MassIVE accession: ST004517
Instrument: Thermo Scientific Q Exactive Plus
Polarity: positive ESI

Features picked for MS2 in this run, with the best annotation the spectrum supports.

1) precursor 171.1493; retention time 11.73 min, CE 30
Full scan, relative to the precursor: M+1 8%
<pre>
- m/z 171.1492: 1.00 = C9H19N2O+ precursor
- m/z 89.0710: 0.99 = C3H9N2O+ (loss of C6H10)
- m/z 72.0448: 0.78 = C3H6NO+ (loss of C6H13N)
- m/z 83.0857: 0.21 = C6H11+ (loss of C3H8N2O)
- m/z 69.0703: 0.14 = C5H9+
- m/z 55.0548: 0.08 = C4H7+
- m/z 67.9161: 0.08
- m/z 148.9770: 0.07
</pre>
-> Ion C9H19N2O+, likely [M+H]+ of C9H18N2O; structure open. Confidence 0.89.
Ranked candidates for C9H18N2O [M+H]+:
- 3-Cyclohexyl-1,1-dimethylurea, CN(C)C(=O)NC1CCCCC1 (28%)
- other (72%)

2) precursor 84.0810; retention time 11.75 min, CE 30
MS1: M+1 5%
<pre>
- m/z 84.0810: 1.00 = C5H10N+ precursor
- m/z 56.0502: 0.57 = C3H6N+ (loss of C2H4)
- m/z 78.9836: 0.05
</pre>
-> Composition C5H10N+; not identified further. May be an in-source fragment. Confidence 0.99.

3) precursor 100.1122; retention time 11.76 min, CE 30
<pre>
- m/z 56.0502: 1.00 = C3H6N+ (loss of C3H8)
- m/z 83.0858: 0.87 = C6H11+ (loss of NH3)
- m/z 55.0549: 0.66 = C4H7+ (loss of C2H7N)
- m/z 82.0654: 0.32
- m/z 88.0045: 0.09
- m/z 59.9309: 0.09
- m/z 97.0094: 0.08
- m/z 100.1118: 0.08 = C6H14N+ precursor
- m/z 58.0295: 0.08
- m/z 69.0341: 0.06
- m/z 57.0707: 0.06 = C4H9+ (loss of C2H5N)
- m/z 72.0813: 0.05 = C4H10N+ (loss of C2H4)
</pre>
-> Ion C6H14N+, likely [M+H]+ of C6H13N; structure open. Likely class: Organonitrogen compounds. Confidence 0.99.
Ranked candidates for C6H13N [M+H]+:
- Cyclohexylamine, NC1CCCCC1 (29%)
- other (71%)

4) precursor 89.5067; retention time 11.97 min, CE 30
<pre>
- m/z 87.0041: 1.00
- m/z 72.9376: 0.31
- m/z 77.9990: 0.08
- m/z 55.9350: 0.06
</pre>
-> No confident match or formula.

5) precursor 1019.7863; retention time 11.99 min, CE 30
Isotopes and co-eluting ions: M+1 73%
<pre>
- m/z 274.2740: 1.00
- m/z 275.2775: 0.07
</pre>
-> No confident match or formula.
